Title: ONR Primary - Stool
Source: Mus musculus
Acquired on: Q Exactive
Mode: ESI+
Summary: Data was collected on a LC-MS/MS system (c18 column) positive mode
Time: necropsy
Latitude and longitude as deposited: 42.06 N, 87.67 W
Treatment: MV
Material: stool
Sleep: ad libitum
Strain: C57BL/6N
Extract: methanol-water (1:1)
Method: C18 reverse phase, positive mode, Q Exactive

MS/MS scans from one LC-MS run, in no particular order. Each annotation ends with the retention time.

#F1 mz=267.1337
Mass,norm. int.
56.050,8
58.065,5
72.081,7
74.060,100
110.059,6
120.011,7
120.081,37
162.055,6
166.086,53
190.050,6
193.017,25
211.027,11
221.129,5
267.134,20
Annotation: Tentative: H-Thr-Phe-OH (C13H18N2O4, [M+H]+), O=C(O)C(Cc1ccccc1)NC(=O)C(N)C(C)O, or a close isomer. (Carboxylic acids and derivatives). Retention 1.0 min.

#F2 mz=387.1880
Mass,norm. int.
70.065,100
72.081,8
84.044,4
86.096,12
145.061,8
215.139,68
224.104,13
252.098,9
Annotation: Peaks explained: 215.139 C10H19N2O3+, 70.065 C4H8N+. Likely formula C16H26N4O7 ([M+H]+, ion C16H27N4O7+). Estimated probability 0.99. Retention 0.6 min.
Possible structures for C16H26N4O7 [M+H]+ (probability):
  CC(C)C(NC(=O)C1CCCN1C(=O)CNC(=O)C(N)CC(=O)O)C(=O)O (in silico) (0.19)
  not listed (0.81)

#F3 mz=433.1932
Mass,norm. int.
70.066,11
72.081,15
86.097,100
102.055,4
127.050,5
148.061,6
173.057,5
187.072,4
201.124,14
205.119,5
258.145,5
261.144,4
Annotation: Likely formula C17H28N4O9 ([M+H]+, ion C17H29N4O9+). Class: Polypeptides. Estimated probability 0.94. Retention 0.7 min.
Possible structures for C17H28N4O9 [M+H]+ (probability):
  CC(C)CC(NC(=O)C(CC(=O)O)NC(=O)CN)C(=O)NC(CCC(=O)O)C(=O)O (in silico) (0.19)
  not listed (0.81)

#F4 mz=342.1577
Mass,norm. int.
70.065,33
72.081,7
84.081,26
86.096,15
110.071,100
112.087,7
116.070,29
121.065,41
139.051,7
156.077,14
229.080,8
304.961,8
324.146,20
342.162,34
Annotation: Fragment formulas: 121.065 C8H9O+, 110.071 C5H8N3+. The ion is C17H20N5O3+. Class: Carboxylic acids and derivatives. Estimated probability 1.00. Retention 0.7 min.

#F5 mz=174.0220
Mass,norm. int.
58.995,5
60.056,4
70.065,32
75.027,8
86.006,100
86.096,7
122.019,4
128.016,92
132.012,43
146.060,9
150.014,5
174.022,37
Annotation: Assigned ions: 128.016 C5H6NOS+, 86.006 C3H4NS+. Likely formula C6H7NO3S ([M+H]+, ion C6H8NO3S+). Estimated probability 0.76. Retention 1.1 min.
Possible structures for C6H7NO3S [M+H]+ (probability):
  CC(=O)C1=NC(C(=O)O)CS1 (in silico) (0.21)
  7-oxo-4-thia-1-azabicyclo[3.2.0]heptane-2-carboxylic acid, O=C(O)C1CSC2CC(=O)N21 (0.07)
  not listed (0.72)

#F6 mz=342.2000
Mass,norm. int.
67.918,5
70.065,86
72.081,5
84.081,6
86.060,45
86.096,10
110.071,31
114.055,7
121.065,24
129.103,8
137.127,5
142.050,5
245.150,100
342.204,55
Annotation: Fragments: 245.150 C11H21N2O4+, 86.060 C4H8NO+, 70.065 C4H8N+. Likely formula C16H27N3O5 ([M+H]+, ion C16H28N3O5+). Class: Carboxylic acids and derivatives. Estimated probability 0.97. Retention 0.8 min.
Possible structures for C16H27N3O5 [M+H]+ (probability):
  CCC(C)C(NC(=O)C1CC(O)CN1C(=O)C1CCCN1)C(=O)O (in silico) (0.09)
  CC(C)CC(NC(=O)C1CC(O)CN1C(=O)C1CCCN1)C(=O)O (in silico) (0.05)
  not listed (0.86)

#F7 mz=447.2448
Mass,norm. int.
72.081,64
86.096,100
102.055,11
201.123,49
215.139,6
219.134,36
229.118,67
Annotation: Assigned ions: 229.118 C10H17N2O4+, 201.123 C9H17N2O3+, 86.096 C5H12N+, 72.081 C4H10N+. Likely formula C19H34N4O8 ([M+H]+, ion C19H35N4O8+). Class: Polypeptides. Estimated probability 1.00. Retention 1.2 min.
Possible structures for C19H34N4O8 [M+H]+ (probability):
  CCC(C)C(NC(=O)C(CCC(=O)O)NC(=O)C(N)C(C)C)C(=O)NC(CO)C(=O)O (in silico) (0.16)
  not listed (0.84)

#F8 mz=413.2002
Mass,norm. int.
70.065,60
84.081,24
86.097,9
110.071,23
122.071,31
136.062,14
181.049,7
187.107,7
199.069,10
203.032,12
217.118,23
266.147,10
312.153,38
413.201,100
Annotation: The ion is C16H30N4NaO7+. Another ion of the same compound would help confirm this. Estimated probability 0.93. Retention 0.6 min.

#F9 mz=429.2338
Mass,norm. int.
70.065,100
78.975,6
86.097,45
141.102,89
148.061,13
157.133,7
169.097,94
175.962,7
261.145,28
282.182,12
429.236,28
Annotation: Assigned ions: 169.097 C8H13N2O2+, 141.102 C7H13N2O+, 70.065 C4H8N+. Likely formula C19H32N4O7 ([M+H]+, ion C19H33N4O7+). Class: Polypeptides. Estimated probability 0.99. Retention 1.1 min.
Possible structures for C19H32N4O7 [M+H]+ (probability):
  CC(C)CC(NC(=O)C(C)NC(=O)C1CCCN1)C(=O)NC(CCC(=O)O)C(=O)O (in silico) (0.13)
  CCC(C)C(NC(=O)C(C)NC(=O)C1CCCN1)C(=O)NC(CCC(=O)O)C(=O)O (in silico) (0.05)
  not listed (0.82)

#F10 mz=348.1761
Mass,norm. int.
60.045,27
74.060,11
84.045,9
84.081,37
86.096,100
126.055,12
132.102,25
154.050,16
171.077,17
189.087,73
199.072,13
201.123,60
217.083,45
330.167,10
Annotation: Fragment formulas: 201.123 C9H17N2O3+, 189.087 C7H13N2O4+, 132.102 C6H14NO2+, 86.096 C5H12N+, 84.081 C5H10N+, 60.045 C2H6NO+. Likely formula C14H25N3O7 ([M+H]+, ion C14H26N3O7+). Estimated probability 0.93. Retention 0.7 min.

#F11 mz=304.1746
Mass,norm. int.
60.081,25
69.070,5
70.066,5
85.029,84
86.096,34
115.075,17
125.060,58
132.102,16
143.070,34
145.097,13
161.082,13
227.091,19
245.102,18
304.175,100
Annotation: Fragments are those of a acylcarnitine. Mass fits CAR 7:1;O2, C14H25NO6, as [M+H]+. Retention 0.9 min.

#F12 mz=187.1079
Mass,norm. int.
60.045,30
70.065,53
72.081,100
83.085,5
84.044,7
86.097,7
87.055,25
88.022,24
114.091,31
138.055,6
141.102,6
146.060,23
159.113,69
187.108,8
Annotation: Peaks explained: 159.113 C7H15N2O2+, 114.091 C6H12NO+, 87.055 C3H7N2O+, 72.081 C4H10N+, 70.065 C4H8N+, 60.045 C2H6NO+. The ion is C8H15N2O3+. Estimated probability 0.98. Retention 0.7 min.
Possible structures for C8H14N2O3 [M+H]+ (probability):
  3-(hydroxymethyl)-6-propan-2-ylpiperazine-2,5-dione, CC(C)C1NC(=O)C(CO)NC1=O (0.21)
  not listed (0.79)

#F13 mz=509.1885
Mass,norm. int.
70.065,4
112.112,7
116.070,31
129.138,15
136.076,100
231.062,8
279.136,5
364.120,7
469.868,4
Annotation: Peaks explained: 136.076 C8H10NO+, 129.138 C7H17N2+, 116.070 C5H10NO2+. Likely formula C22H28N4O10 ([M+H]+, ion C22H29N4O10+). Estimated probability 0.95. Retention 1.6 min.
Possible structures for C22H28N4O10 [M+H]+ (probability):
  NC(CC(=O)O)C(=O)NC(CC(=O)O)C(=O)NC(Cc1ccc(O)cc1)C(=O)N1CCCC1C(=O)O (in silico) (0.22)
  not listed (0.78)

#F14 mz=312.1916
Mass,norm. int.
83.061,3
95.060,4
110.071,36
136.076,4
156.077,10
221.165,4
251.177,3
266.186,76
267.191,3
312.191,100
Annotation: Peaks explained: 266.186 C14H24N3O2+, 156.077 C6H10N3O2+, 110.071 C5H8N3+. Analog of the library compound (CCCCCC(C)NC(Cc1cnc[nH]1)C(=O)O); mass difference +58.0055, +C2H2O2. That gives C15H25N3O4 ([M+H]+). The scaffold is a hypothesis. Retention 1.2 min.

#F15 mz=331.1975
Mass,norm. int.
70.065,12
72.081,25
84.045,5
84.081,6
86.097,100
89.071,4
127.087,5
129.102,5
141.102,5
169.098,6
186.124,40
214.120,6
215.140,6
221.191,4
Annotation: Assigned ions: 186.124 C8H16N3O2+, 169.098 C8H13N2O2+, 86.097 C5H12N+, 84.081 C5H10N+, 72.081 C4H10N+, 70.065 C4H8N+. Likely formula C14H26N4O5 ([M+H]+, ion C14H27N4O5+). Estimated probability 0.94. Retention 0.7 min.

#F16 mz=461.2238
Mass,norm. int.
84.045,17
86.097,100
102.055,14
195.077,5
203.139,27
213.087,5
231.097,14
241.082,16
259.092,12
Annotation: Fragment formulas: 203.139 C9H19N2O3+, 86.097 C5H12N+. Likely formula C19H32N4O9 ([M+H]+, ion C19H33N4O9+). Estimated probability 0.91. Retention 0.9 min.

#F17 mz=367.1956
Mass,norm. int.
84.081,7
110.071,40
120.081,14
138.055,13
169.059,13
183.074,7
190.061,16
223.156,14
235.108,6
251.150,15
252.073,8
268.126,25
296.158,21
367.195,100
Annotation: Likely formula C15H28N4O5 ([M+Na]+, ion C15H28N4NaO5+). Another ion of the same compound would help confirm this. Estimated probability 0.91. Retention 0.7 min.

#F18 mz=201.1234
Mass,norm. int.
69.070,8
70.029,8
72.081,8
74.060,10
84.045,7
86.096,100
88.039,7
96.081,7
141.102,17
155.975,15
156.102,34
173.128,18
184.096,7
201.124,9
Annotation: Main product ions: 173.128 C8H17N2O2+, 156.102 C8H14NO2+, 141.102 C7H13N2O+, 86.096 C5H12N+, 74.060 C3H8NO+, 69.070 C5H9+. The ion is C9H17N2O3+. Estimated probability 0.98. Retention 0.8 min.

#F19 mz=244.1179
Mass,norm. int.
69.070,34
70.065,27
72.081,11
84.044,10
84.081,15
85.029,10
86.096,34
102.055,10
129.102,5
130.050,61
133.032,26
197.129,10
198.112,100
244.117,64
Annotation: Fragments: 198.112 C10H16NO3+, 130.050 C5H8NO3+. The ion is C11H18NO5+. Class: Carboxylic acids and derivatives. Estimated probability 1.00. Retention 0.9 min.

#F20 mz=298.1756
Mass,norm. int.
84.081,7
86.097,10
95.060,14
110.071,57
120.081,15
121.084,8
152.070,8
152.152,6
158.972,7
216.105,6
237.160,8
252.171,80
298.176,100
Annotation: Assigned ions: 252.171 C13H22N3O2+, 237.160 C13H21N2O2+, 120.081 C8H10N+, 110.071 C5H8N3+, 95.060 C5H7N2+, 86.097 C5H12N+. Best ion formula, uncertain: C14H24N3O4+. Estimated probability 0.64. Retention 1.4 min.
Possible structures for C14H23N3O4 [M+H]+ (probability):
  O=C(CCCCCCCO)NC(Cc1cnc[nH]1)C(=O)O (in silico) (0.06)
  CCCCCCC(O)C(=O)NC(Cc1cnc[nH]1)C(=O)O (in silico) (0.05)
  not listed (0.89)

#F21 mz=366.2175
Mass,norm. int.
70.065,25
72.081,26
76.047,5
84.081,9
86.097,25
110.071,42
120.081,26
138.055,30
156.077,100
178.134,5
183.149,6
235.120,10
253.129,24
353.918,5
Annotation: Main product ions: 156.077 C6H10N3O2+, 138.055 C7H8NO2+, 110.071 C5H8N3+. Formula C22H27N3O2 ([M+H]+), rings plus double bonds: 11. No structure assigned. Retention 1.7 min.

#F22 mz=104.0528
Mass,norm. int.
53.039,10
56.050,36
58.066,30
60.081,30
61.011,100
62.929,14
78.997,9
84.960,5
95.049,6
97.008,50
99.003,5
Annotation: Fragment formulas: 61.011 C2H5S+, 56.050 C3H6N+. The ion is C4H10NS+. May be an in-source fragment. Estimated probability 1.00. Retention 1.0 min.

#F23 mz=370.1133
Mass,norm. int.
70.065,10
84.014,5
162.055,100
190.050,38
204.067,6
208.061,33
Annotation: Peaks explained: 208.061 C10H10NO4+, 190.050 C10H8NO3+, 162.055 C9H8NO2+, 70.065 C4H8N+. The ion is C16H20NO9+. Estimated probability 1.00. Retention 1.2 min.

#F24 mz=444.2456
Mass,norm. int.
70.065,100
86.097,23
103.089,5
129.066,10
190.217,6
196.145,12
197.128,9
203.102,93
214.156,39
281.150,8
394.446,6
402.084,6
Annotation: Likely formula C19H33N5O7 ([M+H]+, ion C19H34N5O7+). Class: Polypeptides. Estimated probability 0.96. Retention 0.7 min.

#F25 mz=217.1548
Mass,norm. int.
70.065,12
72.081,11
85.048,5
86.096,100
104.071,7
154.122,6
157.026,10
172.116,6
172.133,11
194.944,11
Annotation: Peaks explained: 172.133 C9H18NO2+, 86.096 C5H12N+, 72.081 C4H10N+, 70.065 C4H8N+. Likely formula C10H20N2O3 ([M+H]+, ion C10H21N2O3+). Class: Carboxylic acids and derivatives. Estimated probability 0.94. Retention 1.2 min.

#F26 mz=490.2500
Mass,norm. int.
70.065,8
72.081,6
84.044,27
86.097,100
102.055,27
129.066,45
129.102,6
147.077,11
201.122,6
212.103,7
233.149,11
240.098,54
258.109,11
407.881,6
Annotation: Peaks explained: 258.109 C10H16N3O5+, 240.098 C10H14N3O4+, 129.066 C5H9N2O2+, 102.055 C4H8NO2+, 86.097 C5H12N+, 84.044 C4H6NO+. Likely formula C20H35N5O9 ([M+H]+, ion C20H36N5O9+). Estimated probability 0.97. Retention 0.7 min.

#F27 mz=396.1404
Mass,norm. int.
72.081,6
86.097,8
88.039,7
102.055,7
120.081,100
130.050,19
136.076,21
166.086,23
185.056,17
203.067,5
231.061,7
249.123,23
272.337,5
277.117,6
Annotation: Fragments: 249.123 C13H17N2O3+, 166.086 C9H12NO2+, 136.076 C8H10NO+, 120.081 C8H10N+. Likely formula C17H21N3O8 ([M+H]+, ion C17H22N3O8+). Estimated probability 0.97. Retention 1.3 min.
Possible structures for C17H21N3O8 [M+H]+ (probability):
  Asp-Asp-Phe, NC(CC(=O)O)C(=O)NC(CC(=O)O)C(=O)NC(Cc1ccccc1)C(=O)O (0.44)
  not listed (0.56)

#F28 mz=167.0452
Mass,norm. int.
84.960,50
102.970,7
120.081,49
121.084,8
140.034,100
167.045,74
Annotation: Likely formula C7H6N2O3 ([M+H]+, ion C7H7N2O3+). Estimated probability 0.97. Retention 0.7 min.
